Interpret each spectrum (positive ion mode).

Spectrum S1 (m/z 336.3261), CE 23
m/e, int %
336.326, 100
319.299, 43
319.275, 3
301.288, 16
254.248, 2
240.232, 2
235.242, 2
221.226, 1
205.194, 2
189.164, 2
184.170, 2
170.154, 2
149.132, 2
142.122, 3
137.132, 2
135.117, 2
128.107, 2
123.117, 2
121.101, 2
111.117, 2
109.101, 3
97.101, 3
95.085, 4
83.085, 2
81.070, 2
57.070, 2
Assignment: Composition C22H42NO+; not identified further. RT = 5.8 min.
Peak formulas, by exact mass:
57.070 C4H9+
81.070 C6H9+
83.085 C6H11+
95.085 C7H11+
97.101 C7H13+
109.101 C8H13+
111.117 C8H15+
121.101 C9H13+
128.107 C7H14NO+
135.117 C10H15+
137.132 C10H17+
142.122 C8H16NO+
184.170 C11H22NO+
235.242 C17H31+
254.248 C16H32NO+ loss of C6H10
301.288 C22H37+ loss of H2O + NH3
319.299 C22H39O+ loss of NH3
336.326 C22H42NO+ (precursor)

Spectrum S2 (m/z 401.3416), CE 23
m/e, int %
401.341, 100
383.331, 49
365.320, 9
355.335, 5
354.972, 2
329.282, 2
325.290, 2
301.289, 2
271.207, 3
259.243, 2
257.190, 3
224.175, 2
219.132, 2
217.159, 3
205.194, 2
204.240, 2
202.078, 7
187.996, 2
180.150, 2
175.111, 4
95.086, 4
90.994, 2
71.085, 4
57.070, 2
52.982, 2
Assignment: Composition C27H45O2+; not identified further. Likely class: Steroids and steroid derivatives. RT = 6.0 min.
Peak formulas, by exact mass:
57.070 C4H9+
71.085 C5H11+
95.086 C7H11+
175.111 C12H15O+
205.194 C15H25+
217.159 C15H21O+
257.190 C18H25O+
301.289 C22H37+
325.290 C24H37+ loss of C3H8O2
355.335 C26H43+ loss of CH2O2
365.320 C27H41+ loss of 2 H2O
383.331 C27H43O+ loss of H2O
401.341 C27H45O2+ (precursor)

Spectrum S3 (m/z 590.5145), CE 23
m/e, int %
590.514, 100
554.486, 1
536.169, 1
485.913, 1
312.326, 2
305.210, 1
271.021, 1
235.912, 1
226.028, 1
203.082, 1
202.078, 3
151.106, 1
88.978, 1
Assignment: Not annotated. RT = 5.9 min

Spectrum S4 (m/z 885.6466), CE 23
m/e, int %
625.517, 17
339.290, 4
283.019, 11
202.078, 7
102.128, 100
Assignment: No annotation. RT = 6.5 min

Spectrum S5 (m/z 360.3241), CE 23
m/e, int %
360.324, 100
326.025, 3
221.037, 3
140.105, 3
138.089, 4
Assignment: Lipid FA 22:1 amide (C22H43NO, [M+Na]+); chains and positions are not fixed. Another ion of the same compound would help confirm this. RT = 6.2 min.
Peak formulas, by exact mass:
138.089 C6H13NNaO+
140.105 C6H15NNaO+
360.324 C22H43NNaO+ (precursor)

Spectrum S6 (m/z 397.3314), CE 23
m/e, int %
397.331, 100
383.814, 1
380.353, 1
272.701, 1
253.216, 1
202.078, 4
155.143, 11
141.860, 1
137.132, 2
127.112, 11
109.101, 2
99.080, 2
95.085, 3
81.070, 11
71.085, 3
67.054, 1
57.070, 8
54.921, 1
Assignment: Composition C24H45O4+; not identified further. Likely class: Fatty Acyls. May be an in-source fragment. RT = 6.0 min.
Peak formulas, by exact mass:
57.070 C4H9+
67.054 C5H7+
71.085 C5H11+
81.070 C6H9+
95.085 C7H11+
99.080 C6H11O+
109.101 C8H13+
127.112 C8H15O+
137.132 C10H17+
155.143 C10H19O+
253.216 C16H29O2+
397.331 C24H45O4+ (precursor)

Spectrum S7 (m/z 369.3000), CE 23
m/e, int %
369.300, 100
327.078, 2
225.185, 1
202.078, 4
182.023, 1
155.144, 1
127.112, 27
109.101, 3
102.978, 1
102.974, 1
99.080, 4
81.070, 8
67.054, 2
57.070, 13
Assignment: Composition C22H41O4+; not identified further. May be an in-source fragment. RT = 6.5 min.
Peak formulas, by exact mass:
57.070 C4H9+
67.054 C5H7+
81.070 C6H9+
99.080 C6H11O+
109.101 C8H13+
127.112 C8H15O+
155.144 C10H19O+
225.185 C14H25O2+
369.300 C22H41O4+ (precursor)

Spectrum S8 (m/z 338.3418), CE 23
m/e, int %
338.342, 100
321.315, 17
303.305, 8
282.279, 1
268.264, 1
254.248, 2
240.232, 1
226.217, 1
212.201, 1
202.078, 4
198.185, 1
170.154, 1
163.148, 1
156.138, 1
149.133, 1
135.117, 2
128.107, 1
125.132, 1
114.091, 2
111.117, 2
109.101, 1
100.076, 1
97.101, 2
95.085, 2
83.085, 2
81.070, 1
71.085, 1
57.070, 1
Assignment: Ion C22H44NO+, likely [M+H]+ of C22H43NO; structure open. Likely class: Fatty Acyls. RT = 6.4 min.
Peak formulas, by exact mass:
57.070 C4H9+
71.085 C5H11+
81.070 C6H9+
83.085 C6H11+
95.085 C7H11+
97.101 C7H13+
100.076 C5H10NO+
109.101 C8H13+
111.117 C8H15+
114.091 C6H12NO+
125.132 C9H17+
128.107 C7H14NO+
135.117 C10H15+
149.133 C11H17+
156.138 C9H18NO+
163.148 C12H19+
170.154 C10H20NO+
198.185 C12H24NO+
212.201 C13H26NO+
226.217 C14H28NO+
240.232 C15H30NO+ loss of C7H14
254.248 C16H32NO+ loss of C6H12
268.264 C17H34NO+ loss of C5H10
282.279 C18H36NO+ loss of C4H8
303.305 C22H39+ loss of H2O + NH3
321.315 C22H41O+ loss of NH3
338.342 C22H44NO+ (precursor)

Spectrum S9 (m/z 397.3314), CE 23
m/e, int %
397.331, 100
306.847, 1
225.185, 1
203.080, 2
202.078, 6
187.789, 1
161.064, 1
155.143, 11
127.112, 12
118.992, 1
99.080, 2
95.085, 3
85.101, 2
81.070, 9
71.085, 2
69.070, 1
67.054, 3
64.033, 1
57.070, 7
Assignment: Composition C24H45O4+; not identified further. RT = 6.4 min.
Peak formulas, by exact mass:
57.070 C4H9+
67.054 C5H7+
69.070 C5H9+
71.085 C5H11+
81.070 C6H9+
85.101 C6H13+
95.085 C7H11+
99.080 C6H11O+
127.112 C8H15O+
155.143 C10H19O+
225.185 C14H25O2+
397.331 C24H45O4+ (precursor)

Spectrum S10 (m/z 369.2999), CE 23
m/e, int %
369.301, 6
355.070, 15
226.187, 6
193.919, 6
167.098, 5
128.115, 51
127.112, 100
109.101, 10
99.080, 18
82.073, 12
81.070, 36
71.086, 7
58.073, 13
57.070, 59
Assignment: Composition C22H41O4+; not identified further. Likely class: Fatty Acyls. RT = 6.1 min.
Peak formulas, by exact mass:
57.070 C4H9+
71.086 C5H11+
81.070 C6H9+
99.080 C6H11O+
109.101 C8H13+
127.112 C8H15O+
369.301 C22H41O4+ (precursor)

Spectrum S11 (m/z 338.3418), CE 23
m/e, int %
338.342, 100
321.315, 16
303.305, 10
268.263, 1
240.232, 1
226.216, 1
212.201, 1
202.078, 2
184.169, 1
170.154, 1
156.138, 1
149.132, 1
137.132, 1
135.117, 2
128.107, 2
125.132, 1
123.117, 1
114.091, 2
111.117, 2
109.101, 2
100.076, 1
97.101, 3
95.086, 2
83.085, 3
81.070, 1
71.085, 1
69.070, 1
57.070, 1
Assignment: Ion C22H44NO+, likely [M+H]+ of C22H43NO; structure open. Likely class: Fatty Acyls. RT = 6.2 min.
Peak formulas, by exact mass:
57.070 C4H9+
69.070 C5H9+
71.085 C5H11+
81.070 C6H9+
83.085 C6H11+
95.086 C7H11+
97.101 C7H13+
100.076 C5H10NO+
109.101 C8H13+
111.117 C8H15+
114.091 C6H12NO+
123.117 C9H15+
125.132 C9H17+
128.107 C7H14NO+
135.117 C10H15+
137.132 C10H17+
149.132 C11H17+
156.138 C9H18NO+
170.154 C10H20NO+
184.169 C11H22NO+
212.201 C13H26NO+
226.216 C14H28NO+
240.232 C15H30NO+ loss of C7H14
268.263 C17H34NO+ loss of C5H10
303.305 C22H39+ loss of H2O + NH3
321.315 C22H41O+ loss of NH3
338.342 C22H44NO+ (precursor)

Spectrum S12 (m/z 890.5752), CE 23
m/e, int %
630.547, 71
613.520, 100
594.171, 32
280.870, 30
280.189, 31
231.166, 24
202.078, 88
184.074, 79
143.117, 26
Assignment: Composition C46H85NO13P+; not identified further. Likely class: Glycerophospholipids. Another ion of the same compound would help confirm this. RT = 6.5 min.
Peak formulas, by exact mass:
184.074 C5H15NO4P+
613.520 C40H69O4+
630.547 C40H72NO4+

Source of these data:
Sample origin: Homo sapiens
Mass spectrometer: Thermo Orbitrap Exploris 240
Study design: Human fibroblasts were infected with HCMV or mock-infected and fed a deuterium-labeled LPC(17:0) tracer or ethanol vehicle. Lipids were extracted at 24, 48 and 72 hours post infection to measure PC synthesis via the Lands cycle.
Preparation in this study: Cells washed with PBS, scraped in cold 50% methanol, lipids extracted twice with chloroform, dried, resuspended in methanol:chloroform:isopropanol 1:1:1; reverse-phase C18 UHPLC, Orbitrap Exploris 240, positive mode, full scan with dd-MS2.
Treatment: HCMV infection (TB40/E-GFP)
Material: cultured fibroblast cells
Strain: HFF-hTERT fibroblasts
Time: 72 hours post infection
Data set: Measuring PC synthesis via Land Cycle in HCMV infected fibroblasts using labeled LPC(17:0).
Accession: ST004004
